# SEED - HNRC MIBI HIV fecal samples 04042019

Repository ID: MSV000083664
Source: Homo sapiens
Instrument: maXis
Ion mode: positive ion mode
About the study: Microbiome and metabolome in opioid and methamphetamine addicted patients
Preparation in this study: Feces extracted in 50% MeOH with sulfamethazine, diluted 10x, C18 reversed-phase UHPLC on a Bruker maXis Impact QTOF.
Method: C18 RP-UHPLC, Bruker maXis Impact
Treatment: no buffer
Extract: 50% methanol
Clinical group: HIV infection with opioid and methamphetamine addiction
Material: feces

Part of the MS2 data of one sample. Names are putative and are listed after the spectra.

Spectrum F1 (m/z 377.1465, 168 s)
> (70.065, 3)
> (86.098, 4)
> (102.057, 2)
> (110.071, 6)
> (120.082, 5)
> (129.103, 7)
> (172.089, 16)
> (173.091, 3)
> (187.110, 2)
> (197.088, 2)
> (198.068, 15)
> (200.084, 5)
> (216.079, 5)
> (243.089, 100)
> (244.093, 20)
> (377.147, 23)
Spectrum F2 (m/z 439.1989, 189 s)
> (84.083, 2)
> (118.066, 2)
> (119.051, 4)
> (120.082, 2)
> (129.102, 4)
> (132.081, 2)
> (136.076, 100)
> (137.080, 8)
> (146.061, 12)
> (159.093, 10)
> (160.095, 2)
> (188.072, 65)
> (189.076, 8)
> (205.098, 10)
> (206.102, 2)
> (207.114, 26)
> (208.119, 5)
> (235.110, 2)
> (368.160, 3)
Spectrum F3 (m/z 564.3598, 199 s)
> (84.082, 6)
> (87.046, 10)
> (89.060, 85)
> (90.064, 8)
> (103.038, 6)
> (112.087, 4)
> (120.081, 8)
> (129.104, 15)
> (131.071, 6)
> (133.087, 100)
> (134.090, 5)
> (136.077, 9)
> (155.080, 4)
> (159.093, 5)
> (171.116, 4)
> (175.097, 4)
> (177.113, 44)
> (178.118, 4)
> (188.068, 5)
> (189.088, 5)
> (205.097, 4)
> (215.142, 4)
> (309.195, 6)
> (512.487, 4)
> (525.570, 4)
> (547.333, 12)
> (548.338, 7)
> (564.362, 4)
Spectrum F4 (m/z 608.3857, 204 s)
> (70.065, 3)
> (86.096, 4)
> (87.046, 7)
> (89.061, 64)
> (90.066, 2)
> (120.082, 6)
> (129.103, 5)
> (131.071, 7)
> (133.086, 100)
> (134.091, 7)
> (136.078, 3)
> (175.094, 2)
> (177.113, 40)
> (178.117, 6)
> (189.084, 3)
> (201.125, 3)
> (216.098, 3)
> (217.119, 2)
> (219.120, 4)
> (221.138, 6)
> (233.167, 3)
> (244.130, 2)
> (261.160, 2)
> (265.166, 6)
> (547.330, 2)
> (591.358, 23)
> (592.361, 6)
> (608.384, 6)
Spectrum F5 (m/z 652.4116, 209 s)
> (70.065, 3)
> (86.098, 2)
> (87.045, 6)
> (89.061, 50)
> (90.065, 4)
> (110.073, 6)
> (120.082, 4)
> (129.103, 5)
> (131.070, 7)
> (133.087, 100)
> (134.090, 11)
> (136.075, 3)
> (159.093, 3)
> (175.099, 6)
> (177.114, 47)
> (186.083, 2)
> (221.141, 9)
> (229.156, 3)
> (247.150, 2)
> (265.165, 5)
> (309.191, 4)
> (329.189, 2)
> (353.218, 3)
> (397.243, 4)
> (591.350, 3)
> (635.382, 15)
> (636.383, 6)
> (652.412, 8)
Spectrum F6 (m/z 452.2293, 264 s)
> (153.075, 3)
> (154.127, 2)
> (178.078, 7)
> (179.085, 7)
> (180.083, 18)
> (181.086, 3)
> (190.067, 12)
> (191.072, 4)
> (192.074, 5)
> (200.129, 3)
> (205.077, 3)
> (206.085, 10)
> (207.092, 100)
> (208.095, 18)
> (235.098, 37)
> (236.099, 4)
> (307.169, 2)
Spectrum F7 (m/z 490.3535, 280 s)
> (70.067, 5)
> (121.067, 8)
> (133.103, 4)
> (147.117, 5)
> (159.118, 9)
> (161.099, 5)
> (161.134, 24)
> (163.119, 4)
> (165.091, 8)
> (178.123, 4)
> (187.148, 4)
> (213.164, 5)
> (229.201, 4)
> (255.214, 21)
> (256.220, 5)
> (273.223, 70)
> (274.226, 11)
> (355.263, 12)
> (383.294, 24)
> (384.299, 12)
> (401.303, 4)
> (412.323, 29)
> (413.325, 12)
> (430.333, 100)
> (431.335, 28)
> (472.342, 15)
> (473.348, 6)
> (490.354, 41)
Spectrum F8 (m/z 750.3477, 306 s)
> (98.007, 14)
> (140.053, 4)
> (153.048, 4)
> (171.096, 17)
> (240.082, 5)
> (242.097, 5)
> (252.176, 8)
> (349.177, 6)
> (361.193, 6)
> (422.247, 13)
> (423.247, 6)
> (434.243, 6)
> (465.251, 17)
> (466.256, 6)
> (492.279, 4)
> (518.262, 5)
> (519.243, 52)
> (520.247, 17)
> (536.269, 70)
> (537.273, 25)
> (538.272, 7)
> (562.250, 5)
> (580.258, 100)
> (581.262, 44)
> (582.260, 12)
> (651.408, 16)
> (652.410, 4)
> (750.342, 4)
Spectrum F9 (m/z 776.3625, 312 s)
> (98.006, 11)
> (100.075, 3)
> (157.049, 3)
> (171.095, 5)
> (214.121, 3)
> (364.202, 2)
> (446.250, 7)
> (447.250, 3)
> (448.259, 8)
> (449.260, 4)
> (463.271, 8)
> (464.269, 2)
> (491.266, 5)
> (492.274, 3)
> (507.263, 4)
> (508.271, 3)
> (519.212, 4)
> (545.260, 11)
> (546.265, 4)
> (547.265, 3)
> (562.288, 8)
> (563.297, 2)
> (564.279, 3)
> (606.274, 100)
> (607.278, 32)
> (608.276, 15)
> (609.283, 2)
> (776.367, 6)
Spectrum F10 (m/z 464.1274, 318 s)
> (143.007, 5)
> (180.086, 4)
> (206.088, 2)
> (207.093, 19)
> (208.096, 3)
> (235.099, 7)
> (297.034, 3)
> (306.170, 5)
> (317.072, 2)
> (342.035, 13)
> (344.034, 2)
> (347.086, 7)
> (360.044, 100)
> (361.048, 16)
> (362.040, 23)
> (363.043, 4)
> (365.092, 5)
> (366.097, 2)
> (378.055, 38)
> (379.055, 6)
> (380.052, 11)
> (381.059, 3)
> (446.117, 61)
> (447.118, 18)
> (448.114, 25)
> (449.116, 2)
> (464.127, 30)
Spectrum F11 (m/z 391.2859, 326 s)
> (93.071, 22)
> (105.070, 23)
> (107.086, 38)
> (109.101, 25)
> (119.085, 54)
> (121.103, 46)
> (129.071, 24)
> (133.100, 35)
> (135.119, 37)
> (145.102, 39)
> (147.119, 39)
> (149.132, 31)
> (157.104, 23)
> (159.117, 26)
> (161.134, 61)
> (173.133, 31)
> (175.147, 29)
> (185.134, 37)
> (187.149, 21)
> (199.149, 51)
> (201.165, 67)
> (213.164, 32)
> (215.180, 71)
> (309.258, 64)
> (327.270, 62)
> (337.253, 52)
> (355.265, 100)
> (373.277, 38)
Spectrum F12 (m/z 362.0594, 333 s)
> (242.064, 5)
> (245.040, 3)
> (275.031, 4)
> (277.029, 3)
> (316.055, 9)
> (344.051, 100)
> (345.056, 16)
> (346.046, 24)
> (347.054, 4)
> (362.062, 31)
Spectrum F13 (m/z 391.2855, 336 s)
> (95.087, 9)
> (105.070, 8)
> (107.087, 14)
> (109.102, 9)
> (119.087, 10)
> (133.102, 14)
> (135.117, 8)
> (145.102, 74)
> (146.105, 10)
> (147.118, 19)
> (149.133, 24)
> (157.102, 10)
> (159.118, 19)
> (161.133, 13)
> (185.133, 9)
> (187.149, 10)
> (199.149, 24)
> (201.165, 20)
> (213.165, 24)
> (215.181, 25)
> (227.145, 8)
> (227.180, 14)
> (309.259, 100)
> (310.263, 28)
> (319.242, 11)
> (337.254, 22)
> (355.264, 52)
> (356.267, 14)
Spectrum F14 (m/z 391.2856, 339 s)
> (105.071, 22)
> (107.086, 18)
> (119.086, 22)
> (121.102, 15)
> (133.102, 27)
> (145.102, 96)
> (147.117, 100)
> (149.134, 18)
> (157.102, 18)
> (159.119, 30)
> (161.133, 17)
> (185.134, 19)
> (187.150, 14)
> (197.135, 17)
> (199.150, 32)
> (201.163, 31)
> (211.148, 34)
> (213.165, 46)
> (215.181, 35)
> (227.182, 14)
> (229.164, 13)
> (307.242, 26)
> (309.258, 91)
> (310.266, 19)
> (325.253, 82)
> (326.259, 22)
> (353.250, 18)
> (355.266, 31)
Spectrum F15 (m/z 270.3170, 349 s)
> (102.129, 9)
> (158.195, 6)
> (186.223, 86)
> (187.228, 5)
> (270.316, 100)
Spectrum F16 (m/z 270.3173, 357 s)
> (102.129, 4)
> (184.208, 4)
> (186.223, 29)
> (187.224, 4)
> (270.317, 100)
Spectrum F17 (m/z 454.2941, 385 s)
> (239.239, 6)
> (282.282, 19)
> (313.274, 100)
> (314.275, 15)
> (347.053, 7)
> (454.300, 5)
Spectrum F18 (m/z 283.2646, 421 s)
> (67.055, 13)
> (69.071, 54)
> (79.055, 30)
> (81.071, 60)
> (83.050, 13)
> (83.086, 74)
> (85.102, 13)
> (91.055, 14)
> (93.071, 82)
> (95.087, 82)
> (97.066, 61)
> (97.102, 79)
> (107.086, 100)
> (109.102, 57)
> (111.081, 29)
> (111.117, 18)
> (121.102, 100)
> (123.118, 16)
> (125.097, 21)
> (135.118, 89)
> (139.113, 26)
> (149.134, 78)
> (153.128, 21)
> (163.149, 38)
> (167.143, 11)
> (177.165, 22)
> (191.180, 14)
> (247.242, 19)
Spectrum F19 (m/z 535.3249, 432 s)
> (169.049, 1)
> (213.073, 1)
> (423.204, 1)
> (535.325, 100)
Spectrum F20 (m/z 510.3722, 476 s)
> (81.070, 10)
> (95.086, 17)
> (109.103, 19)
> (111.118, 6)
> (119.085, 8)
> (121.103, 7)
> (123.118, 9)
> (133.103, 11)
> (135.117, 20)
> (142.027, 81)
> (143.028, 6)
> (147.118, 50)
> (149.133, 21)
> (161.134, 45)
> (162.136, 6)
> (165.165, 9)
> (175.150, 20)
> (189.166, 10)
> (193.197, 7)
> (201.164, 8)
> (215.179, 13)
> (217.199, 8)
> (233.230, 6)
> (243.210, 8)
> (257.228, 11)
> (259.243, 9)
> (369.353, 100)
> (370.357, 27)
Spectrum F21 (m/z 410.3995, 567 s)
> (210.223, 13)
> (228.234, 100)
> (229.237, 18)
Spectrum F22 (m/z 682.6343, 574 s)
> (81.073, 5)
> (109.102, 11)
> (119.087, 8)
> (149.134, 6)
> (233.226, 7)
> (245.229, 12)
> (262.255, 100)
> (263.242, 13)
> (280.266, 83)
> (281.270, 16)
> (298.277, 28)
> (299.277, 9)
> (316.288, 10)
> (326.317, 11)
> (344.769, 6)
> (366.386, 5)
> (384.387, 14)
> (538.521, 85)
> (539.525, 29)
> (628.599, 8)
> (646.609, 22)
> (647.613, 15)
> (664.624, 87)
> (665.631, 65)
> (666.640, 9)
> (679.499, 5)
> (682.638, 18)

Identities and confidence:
F1 (377.1465): Riboflavin, Cc1cc2nc3c(=O)[nH]c(=O)nc-3n(CC(O)C(O)C(O)CO)c2cc1C; C17H20N4O6, [M+H]+. No standard was run. Likely class: Pteridines and derivatives.
Peak assignments: 110.071 = C5H8N3+; 120.082 = C8H10N+; 129.103 = C6H13N2O+; 198.068 = C11H8N3O+; 200.084 = C11H10N3O+; 216.079 = C11H10N3O2+; 377.147 = C17H21N4O6+ precursor
Possible structures for C17H20N4O6 [M+H]+ (probability): 0.93 Riboflavin, Cc1cc2nc3c(=O)[nH]c(=O)nc-3n(CC(O)C(O)C(O)CO)c2cc1C; 0.07 something else
F2 (439.1989): C23H27N4O5+; most likely C23H26N4O5 as [M+H]+. No structure assigned. Likely class: Polypeptides.
Peak assignments: 136.076 = C8H10NO+; 146.061 = C9H8NO+; 159.093 = C10H11N2+; 188.072 = C11H10NO2+; 205.098 = C11H13N2O2+; 207.114 = C11H15N2O2+
Possible structures for C23H26N4O5 [M+H]+ (probability): 0.44 CC(N)C(=O)NC(Cc1ccc(O)cc1)C(=O)NC(Cc1c[nH]c2ccccc12)C(=O)O; 0.56 something else
F3 (564.3598): Ion formula C24H54NO13+; adduct and structure open. Likely class: Organooxygen compounds.
Peak assignments: 89.060 = C4H9O2+; 131.071 = C6H11O3+; 133.087 = C6H13O3+; 175.097 = C8H15O4+; 177.113 = C8H17O4+; 547.333 = C24H51O13+; 564.362 = C24H54NO13+ precursor
F4 (608.3857): Formula C26H54O14, ion [M+NH4]+. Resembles HO-PEG13-OH (OCCOCCOCCOCCOCCOCCOCCOCCOCCOCCOCCOCCOCCO) but not peak for peak; possibly an isomer.
Peak assignments: 89.061 = C4H9O2+; 133.086 = C6H13O3+; 177.113 = C8H17O4+; 219.120 = C17H15+; 221.138 = C10H21O5+; 265.166 = C12H25O6+; 608.384 = C26H58NO14+ precursor
F5 (652.4116): Tentative: HO-PEG14-OH (C28H58O15, [M+NH4]+), OCCOCCOCCOCCOCCOCCOCCOCCOCCOCCOCCOCCOCCOCCO, or a close isomer.
Peak assignments: 87.045 = C4H7O2+; 89.061 = C4H9O2+; 131.070 = C6H11O3+; 133.087 = C6H13O3+; 175.099 = C8H15O4+; 177.114 = C8H17O4+; 221.141 = C10H21O5+; 309.191 = C14H29O7+; 353.218 = C16H33O8+; 652.412 = C28H62NO15+ precursor
F6 (452.2293): [M+H]+ of Valeryl-4-hydroxyvalsartan (C24H29N5O4); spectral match. c1(-c2ccccc2-c2nn[nH]n2)ccc(CN(C(=O)CCC(C)O)C(C(=O)O)C(C)C)cc1. Belongs to Organic acids and derivatives / Carboxylic acids and derivatives.
Peak assignments: 180.083 = C13H10N+; 190.067 = C14H8N+; 200.129 = C10H18NO3+; 205.077 = C14H9N2+; 206.085 = C14H10N2+•; 207.092 = C14H11N2+
F7 (490.3535): C29H48NO5+; most likely C29H47NO5 as [M+H]+. No structure assigned. Likely class: Steroids and steroid derivatives.
Peak assignments: 70.067 = C4H8N+; 121.067 = C8H9O+; 147.117 = C11H15+; 159.118 = C12H15+; 161.134 = C12H17+; 213.164 = C16H21+; 255.214 = C19H27+; 273.223 = C19H29O+; 412.323 = C27H42NO2+; 430.333 = C27H44NO3+; 490.354 = C29H48NO5+ precursor
Possible structures for C29H47NO5 [M+H]+ (probability): 0.15 CC(=O)OC1CC(CO)CNC12OC1CC3C4CCC5CC(O)CCC5(C)C4CCC3(C)C1C2C (in silico); 0.03 CC(=O)OC1CCC2(C)C(CCC3C2CCC2(C)C3CC3OC4(NCC(CO)CC4O)C(C)C32)C1 (in silico); 0.82 something else
F8 (750.3477): C38H52N7O5S2+; most likely C38H51N7O5S2 as [M+H]+. No structure assigned. Likely class: Carboxylic acids and derivatives.
Peak assignments: 98.007 = C4H4NS+; 140.053 = C7H10NS+; 171.096 = C8H15N2S+
Possible structures for C38H51N7O5S2 [M+H]+ (probability): 0.47 CC(C)c1nc(CN(C)C(=O)NC(CCNCCO)C(=O)NC(CCC(Cc2ccccc2)NC(=O)OCc2cncs2)Cc2ccccc2)cs1; 0.53 something else
F9 (776.3625): Cobicistat, CC(C)c1nc(CN(C)C(=O)NC(CCN2CCOCC2)C(=O)NC(CCC(Cc2ccccc2)NC(=O)OCc2cncs2)Cc2ccccc2)cs1; C40H53N7O5S2, [M+H]+. No standard was run. Likely class: Carboxylic acids and derivatives.
Peak assignments: 98.006 = C4H4NS+ from *Cc1cncs1; 171.095 = C8H15N2S+ from *N(C)Cc1csc(C(C)C)n1; 776.367 = C40H54N7O5S2+ precursor
Possible structures for C40H53N7O5S2 [M+H]+ (probability): 0.93 Cobicistat, CC(C)c1nc(CN(C)C(=O)NC(CCN2CCOCC2)C(=O)NC(CCC(Cc2ccccc2)NC(=O)OCc2cncs2)Cc2ccccc2)cs1; 0.07 something else
F10 (464.1274): C23H24ClFNO6+; most likely C23H23ClFNO6 as [M+H]+. No structure assigned. Likely class: Quinolines and derivatives.
Peak assignments: 143.007 = C7H5ClF+; 342.035 = C15H12ClFO6+•; 360.044 = C18H12ClFNO4+; 362.040 = C21H10ClFNO2+; 378.055 = C18H14ClFNO5+; 380.052 = C21H12ClFNO3+; 446.117 = C23H22ClFNO5+; 448.114 = C23H22ClFO6+•; 464.127 = C23H24ClFNO6+ precursor
Possible structures for C23H23ClFNO6 [M+H]+ (probability): 0.30 COc1cc2c(cc1C(O)c1cccc(Cl)c1F)c(=O)c(C(=O)O)cn2C(CO)C(C)C; 0.22 COc1cc2c(cc1Cc1ccc(O)c(Cl)c1F)c(=O)c(C(=O)O)cn2C(CO)C(C)C; 0.04 COc1cc2c(cc1Cc1cccc(Cl)c1F)c(O)c(C(=O)O)c(=O)n2C(CO)C(C)C; 0.44 something else
F11 (391.2859): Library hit: 12-Ketolithocholic acid; C24H38O4; [M+H]+; C1CC(O)CC2CCC3C(CC(=O)C4(C)C(C(C)CCC(=O)O)CCC34)C12C. Belongs to Steroids and steroid derivatives.
Peak assignments: 105.070 = C8H9+; 107.086 = C8H11+; 109.101 = C8H13+; 119.085 = C9H11+; 121.103 = C9H13+; 135.119 = C10H15+; 145.102 = C11H13+; 147.119 = C11H15+; 159.117 = C12H15+; 161.134 = C12H17+; 173.133 = C13H17+; 185.134 = C14H17+; 187.149 = C14H19+; 199.149 = C15H19+; 201.165 = C15H21+; 213.164 = C16H21+; 215.180 = C16H23+; 309.258 = C23H33+; 327.270 = C23H35O+; 337.253 = C24H33O+; 355.265 = C24H35O2+; 373.277 = C24H37O3+
F12 (362.0594): Ion C16H13FN3O4S+; neutral C16H12FN3O4S, RDBE 12; structure open.
Peak assignments: 316.055 = C15H11FN3O2S+; 344.051 = C16H11FN3O3S+; 346.046 = C16H11FN2O4S+•; 362.062 = C16H13FN3O4S+ precursor
F13 (391.2855): [M+H]+ of 12-Ketolithocholic acid (C24H38O4); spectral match. CC(CCC(=O)O)C1CCC2C3CCC4CC(O)CCC4(C)C3CC(=O)C12C. Belongs to Lipids and lipid-like molecules > Steroids and steroid derivatives.
Peak assignments: 95.087 = C7H11+; 105.070 = C8H9+; 107.087 = C8H11+; 109.102 = C8H13+; 119.087 = C9H11+; 133.102 = C10H13+; 135.117 = C10H15+; 145.102 = C11H13+; 147.118 = C11H15+; 149.133 = C11H17+; 157.102 = C12H13+; 159.118 = C12H15+; 161.133 = C12H17+; 185.133 = C14H17+; 187.149 = C14H19+; 199.149 = C15H19+; 201.165 = C15H21+; 213.165 = C16H21+; 215.181 = C16H23+; 227.180 = C17H23+; 309.259 = C23H33+; 319.242 = C24H31+; 337.254 = C24H33O+; 355.264 = C24H35O2+
F14 (391.2856): C24H38O4, [M+H]+: 12-Ketolithocholic acid or an isomer (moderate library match). CC(CCC(=O)O)C1CCC2C3CCC4CC(O)CCC4(C)C3CC(=O)C12C. Compound class: Lipids and lipid-like molecules / Steroids and steroid derivatives.
Peak assignments: 145.102 = C11H13+; 147.117 = C11H15+; 149.134 = C11H17+; 157.102 = C12H13+; 161.133 = C12H17+; 185.134 = C14H17+; 187.150 = C14H19+; 197.135 = C15H17+; 199.150 = C15H19+; 211.148 = C16H19+; 213.165 = C16H21+; 215.181 = C16H23+; 227.182 = C17H23+; 309.258 = C23H33+; 310.266 = C23H34+•; 355.266 = C24H35O2+
F15 (270.3170): Ion formula C18H40N+; adduct and structure open. Likely class: Organonitrogen compounds.
Peak assignments: 102.129 = C6H16N+; 186.223 = C12H28N+; 270.316 = C18H40N+ precursor
F16 (270.3173): Ion formula C18H40N+; adduct and structure open. Likely class: Organonitrogen compounds.
Peak assignments: 102.129 = C6H16N+; 184.208 = C12H26N+; 186.223 = C12H28N+; 270.317 = C18H40N+ precursor
F17 (454.2941): lysophosphatidylethanolamine; LPE 16:0; C21H44NO7P; [M+H]+.
Peak assignments: 239.239 = C16H31O+; 282.282 = C18H36NO+; 313.274 = C19H37O3+; 454.300 = C21H45NO7P+ precursor
F18 (283.2646): Ion formula C18H35O2+; adduct and structure open. Likely class: Fatty Acyls.
Peak assignments: 67.055 = C5H7+; 69.071 = C5H9+; 79.055 = C6H7+; 81.071 = C6H9+; 83.050 = C5H7O+; 83.086 = C6H11+; 85.102 = C6H13+; 91.055 = C7H7+; 93.071 = C7H9+; 95.087 = C7H11+; 97.066 = C6H9O+; 97.102 = C7H13+; 107.086 = C8H11+; 109.102 = C8H13+; 111.081 = C7H11O+; 111.117 = C8H15+; 121.102 = C9H13+; 123.118 = C9H15+; 125.097 = C8H13O+; 135.118 = C10H15+; 139.113 = C9H15O+; 149.134 = C11H17+; 153.128 = C10H17O+; 167.143 = C11H19O+; 247.242 = C18H31+
F19 (535.3249): Ion formula C28H48NaO8+; adduct and structure open.
Peak assignments: 169.049 = C6H10NaO4+; 423.204 = C20H32NaO8+; 535.325 = C28H48NaO8+ precursor
F20 (510.3722): C29H52NO4P, [M+H]+, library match (level 2). SMILES CC(C)CCCC(C)C1CCC2C3CC=C4CC(OP(=O)(O)OCCN)CCC4(C)C3CCC12C.
Peak assignments: 81.070 = C6H9+; 95.086 = C7H11+; 109.103 = C8H13+; 111.118 = C8H15+; 119.085 = C9H11+; 121.103 = C9H13+; 123.118 = C9H15+; 133.103 = C10H13+; 135.117 = C10H15+; 142.027 = C2H9NO4P+; 147.118 = C11H15+; 149.133 = C11H17+; 161.134 = C12H17+; 165.165 = C12H21+; 175.150 = C13H19+; 189.166 = C14H21+; 201.164 = C15H21+; 257.228 = C19H29+; 259.243 = C19H31+; 369.353 = C27H45+ from *C1CCC2(C)C(=CCC3C2CCC2(C)C(C(C)CCCC(C)C)CCC32)C1
F21 (410.3995): Ion formula C26H52NO2+; adduct and structure open. Likely class: Fatty Acyls.
Peak assignments: 210.223 = C14H28N+; 228.234 = C14H30NO+
F22 (682.6343): C42H84NO5+; most likely C42H83NO5 as [M+H]+. No structure assigned. Likely class: Sphingolipids.
Peak assignments: 109.102 = C8H13+; 119.087 = C9H11+; 149.134 = C11H17+; 245.229 = C18H29+; 262.255 = C18H32N+; 280.266 = C18H34NO+; 298.277 = C18H36NO2+; 316.288 = C18H38NO3+; 384.387 = C24H50NO2+; 538.521 = C34H68NO3+; 664.624 = C42H82NO4+; 682.638 = C42H84NO5+ precursor
